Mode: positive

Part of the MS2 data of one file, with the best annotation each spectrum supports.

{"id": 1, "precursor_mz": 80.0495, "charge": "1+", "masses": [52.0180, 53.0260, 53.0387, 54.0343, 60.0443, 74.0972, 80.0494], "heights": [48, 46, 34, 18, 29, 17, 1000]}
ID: Likely formula C5H5N ([M+H]+, ion C5H6N+).
Ranked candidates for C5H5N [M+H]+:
- Pyridine, c1ccncc1 35%
- azafulvene, C=C1C=CC=N1 8%
- something else 57%
Peak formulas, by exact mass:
- 80.0494 C5H6N+ (precursor)
- 54.0343 C3H4N+ (loss of C2H2)
- 53.0387 C4H5+ (loss of HCN)
- 52.0180 C3H2N+ (loss of C2H4)

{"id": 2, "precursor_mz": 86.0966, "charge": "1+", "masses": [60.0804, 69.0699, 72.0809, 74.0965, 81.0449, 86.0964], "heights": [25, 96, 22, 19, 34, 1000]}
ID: Likely formula C5H11N ([M+H]+, ion C5H12N+).
Ranked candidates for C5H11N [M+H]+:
- Piperidine, C1CCNCC1 48%
- 3-methylbut-3-en-2-amine, C=C(C)C(C)N 9%
- N-(2-methylpropyl)methanimine, C=NCC(C)C 7%
- something else 36%
Peak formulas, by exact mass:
- 86.0964 C5H12N+ (precursor)
- 72.0809 C4H10N+ (loss of CH2)
- 69.0699 C5H9+ (loss of NH3)
- 60.0804 C3H10N+ (loss of C2H2)

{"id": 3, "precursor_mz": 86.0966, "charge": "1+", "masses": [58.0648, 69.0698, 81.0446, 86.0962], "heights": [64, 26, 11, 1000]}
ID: Likely formula C5H11N ([M+H]+, ion C5H12N+).
Ranked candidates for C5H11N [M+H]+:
- 2-ethyl-3-methylaziridine, CCC1NC1C 9%
- 1-ethylazetidine, CCN1CCC1 6%
- 1-ethyl-2-methylaziridine, CCN1CC1C 4%
- 2,2-dimethylazetidine, CC1(C)CCN1 4%
- something else 77%
Peak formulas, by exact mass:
- 86.0962 C5H12N+ (precursor)
- 69.0698 C5H9+ (loss of NH3)
- 58.0648 C3H8N+ (loss of C2H4)

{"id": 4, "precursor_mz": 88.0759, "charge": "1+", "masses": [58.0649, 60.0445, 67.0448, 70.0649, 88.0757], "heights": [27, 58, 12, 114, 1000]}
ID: Likely formula C4H9NO ([M+H]+, ion C4H10NO+).
Ranked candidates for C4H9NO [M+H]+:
- Morpholine, C1COCCN1 41%
- 2-(1-Aziridinyl)ethanol, OCCN1CC1 5%
- something else 54%
Peak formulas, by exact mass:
- 88.0757 C4H10NO+ (precursor)
- 70.0649 C4H8N+ (loss of H2O)
- 60.0445 C2H6NO+ (loss of C2H4)
- 58.0649 C3H8N+ (loss of CH2O)

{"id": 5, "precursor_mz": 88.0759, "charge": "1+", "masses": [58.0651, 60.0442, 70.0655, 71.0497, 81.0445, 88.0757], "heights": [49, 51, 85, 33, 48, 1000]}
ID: Likely formula C4H9NO ([M+H]+, ion C4H10NO+).
Ranked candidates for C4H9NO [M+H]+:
- 3-imino-2-methylpropan-1-ol, CC(C=N)CO 37%
- 3-aminobut-3-en-2-ol, C=C(N)C(C)O 10%
- something else 53%
Peak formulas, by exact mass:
- 88.0757 C4H10NO+ (precursor)
- 71.0497 C4H7O+ (loss of NH3)
- 70.0655 C4H8N+ (loss of H2O)
- 60.0442 C2H6NO+ (loss of C2H4)
- 58.0651 C3H8N+ (loss of CH2O)

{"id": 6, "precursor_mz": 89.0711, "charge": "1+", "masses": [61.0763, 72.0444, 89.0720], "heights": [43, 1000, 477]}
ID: Likely formula C3H8N2O ([M+H]+, ion C3H9N2O+).
Ranked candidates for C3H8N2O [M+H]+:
- beta-alaninamide, NCCC(N)=O 29%
- 1,1-Dimethylurea, CN(C)C(N)=O 8%
- something else 63%
Peak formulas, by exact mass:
- 72.0444 C3H6NO+ (loss of NH3)
- 61.0763 C2H9N2+ (loss of CO)

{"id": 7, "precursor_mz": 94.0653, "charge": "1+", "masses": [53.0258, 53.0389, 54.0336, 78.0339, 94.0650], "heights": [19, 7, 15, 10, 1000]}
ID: The ion is C6H8N+. Class: Pyridines and derivatives.
Peak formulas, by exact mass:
- 94.0650 C6H8N+ (precursor)
- 78.0339 C5H4N+ (loss of CH4)
- 54.0336 C3H4N+ (loss of C3H4)
- 53.0389 C4H5+ (loss of C2H3N)

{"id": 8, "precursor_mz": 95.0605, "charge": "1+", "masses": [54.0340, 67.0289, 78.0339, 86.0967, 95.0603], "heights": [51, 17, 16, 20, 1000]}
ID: The ion is C5H7N2+.
Peak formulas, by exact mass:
- 95.0603 C5H7N2+ (precursor)
- 78.0339 C5H4N+ (loss of NH3)
- 67.0289 C3H3N2+ (loss of C2H4)
- 54.0340 C3H4N+ (loss of C2H3N)

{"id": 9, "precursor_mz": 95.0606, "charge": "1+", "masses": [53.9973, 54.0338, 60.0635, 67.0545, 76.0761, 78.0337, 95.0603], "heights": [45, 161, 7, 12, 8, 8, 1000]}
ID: The ion is C5H7N2+.
Peak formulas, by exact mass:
- 95.0603 C5H7N2+ (precursor)
- 78.0337 C5H4N+ (loss of NH3)
- 54.0338 C3H4N+ (loss of C2H3N)

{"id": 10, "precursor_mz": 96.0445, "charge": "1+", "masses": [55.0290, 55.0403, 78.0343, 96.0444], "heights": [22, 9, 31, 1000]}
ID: Likely formula C5H5NO ([M+H]+, ion C5H6NO+).
Ranked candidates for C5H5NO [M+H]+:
- Pyridine-N-oxide, [O-][n+]1ccccc1 34%
- 2-Pyridone, O=c1cccc[nH]1 13%
- 4-Pyridinol, O=c1cc[nH]cc1 8%
- something else 45%
Peak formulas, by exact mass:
- 96.0444 C5H6NO+ (precursor)
- 78.0343 C5H4N+ (loss of H2O)

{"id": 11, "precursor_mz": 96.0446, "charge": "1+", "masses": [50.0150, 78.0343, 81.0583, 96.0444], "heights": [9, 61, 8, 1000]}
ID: Likely formula C5H5NO ([M+H]+, ion C5H6NO+).
Ranked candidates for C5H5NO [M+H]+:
- 2-Pyridone, O=c1cccc[nH]1 36%
- Pyridine-N-oxide, [O-][n+]1ccccc1 12%
- 3-hydroxypyridine, Oc1cccnc1 12%
- something else 40%
Peak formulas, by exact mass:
- 96.0444 C5H6NO+ (precursor)
- 78.0343 C5H4N+ (loss of H2O)
- 50.0150 C4H2+•

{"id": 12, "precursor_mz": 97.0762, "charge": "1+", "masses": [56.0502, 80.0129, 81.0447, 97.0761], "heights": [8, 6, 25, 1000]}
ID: The ion is C5H9N2+.
Peak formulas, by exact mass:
- 97.0761 C5H9N2+ (precursor)
- 81.0447 C4H5N2+ (loss of CH4)
- 56.0502 C3H6N+ (loss of C2H3N)

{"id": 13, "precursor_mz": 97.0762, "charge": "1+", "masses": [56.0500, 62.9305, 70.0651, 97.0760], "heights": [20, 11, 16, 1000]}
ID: The ion is C5H9N2+.
Peak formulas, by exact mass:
- 97.0760 C5H9N2+ (precursor)
- 70.0651 C4H8N+ (loss of HCN)
- 56.0500 C3H6N+ (loss of C2H3N)

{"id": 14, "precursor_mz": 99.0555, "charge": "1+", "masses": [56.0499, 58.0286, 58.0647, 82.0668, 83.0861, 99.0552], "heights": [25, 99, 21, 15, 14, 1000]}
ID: The ion is C4H7N2O+.
Peak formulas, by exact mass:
- 99.0552 C4H7N2O+ (precursor)
- 58.0286 C2H4NO+ (loss of C2H3N)
- 56.0499 C3H6N+ (loss of HNCO)

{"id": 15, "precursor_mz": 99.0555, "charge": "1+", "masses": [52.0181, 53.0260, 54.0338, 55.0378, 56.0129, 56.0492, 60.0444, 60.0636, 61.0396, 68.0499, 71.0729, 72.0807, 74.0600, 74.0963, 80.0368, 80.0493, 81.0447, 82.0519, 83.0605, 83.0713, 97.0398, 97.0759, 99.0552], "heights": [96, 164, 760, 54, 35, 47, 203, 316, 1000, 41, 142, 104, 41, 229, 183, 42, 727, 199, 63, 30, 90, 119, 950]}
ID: Likely formula C4H6N2O ([M+H]+, ion C4H7N2O+).
Ranked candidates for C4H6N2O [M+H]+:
- 1H-imidazol-5-ylmethanol, OCc1cnc[nH]1 47%
- something else 53%
Peak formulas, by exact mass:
- 99.0552 C4H7N2O+ (precursor)
- 81.0447 C4H5N2+ (loss of H2O)
- 80.0368 C4H4N2+•
- 60.0444 C2H6NO+ (loss of C2HN)
- 56.0492 C3H6N+ (loss of HNCO)
- 54.0338 C3H4N+ (loss of CH3NO)
- 52.0181 C3H2N+ (loss of CH5NO)

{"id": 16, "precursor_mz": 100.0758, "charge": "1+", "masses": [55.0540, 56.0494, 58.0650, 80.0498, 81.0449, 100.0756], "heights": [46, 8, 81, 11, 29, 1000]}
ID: The ion is C5H10NO+.
Ranked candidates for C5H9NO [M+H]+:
- 3-amino-2-methylcyclobutan-1-one, CC1C(=O)CC1N 14%
- 4-ethylazetidin-2-one, CCC1CC(=O)N1 4%
- 2,2-dimethylazetidin-3-one, CC1(C)NCC1=O 3%
- something else 79%
Peak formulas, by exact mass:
- 100.0756 C5H10NO+ (precursor)
- 58.0650 C3H8N+ (loss of C2H2O)
- 56.0494 C3H6N+ (loss of C2H4O)
- 55.0540 C4H7+ (loss of CH3NO)

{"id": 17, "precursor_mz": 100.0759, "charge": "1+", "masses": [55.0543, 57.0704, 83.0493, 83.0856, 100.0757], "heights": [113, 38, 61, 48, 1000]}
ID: The ion is C5H10NO+.
Peak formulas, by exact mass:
- 100.0757 C5H10NO+ (precursor)
- 83.0493 C5H7O+ (loss of NH3)
- 57.0704 C4H9+ (loss of HNCO)
- 55.0543 C4H7+ (loss of CH3NO)

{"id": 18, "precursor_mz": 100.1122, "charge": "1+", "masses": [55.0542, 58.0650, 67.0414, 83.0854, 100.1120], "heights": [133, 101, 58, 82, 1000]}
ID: Likely formula C6H13N ([M+H]+, ion C6H14N+). Class: Organonitrogen compounds.
Ranked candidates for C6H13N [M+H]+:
- Cyclohexylamine, NC1CCCCC1 48%
- 2-ethyl-3-methylcyclopropan-1-amine, CCC1C(C)C1N 8%
- 3-methylpent-2-en-1-amine, CCC(C)=CCN 6%
- something else 38%
Peak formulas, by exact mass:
- 100.1120 C6H14N+ (precursor)
- 83.0854 C6H11+ (loss of NH3)
- 58.0650 C3H8N+ (loss of C3H6)
- 55.0542 C4H7+ (loss of C2H7N)
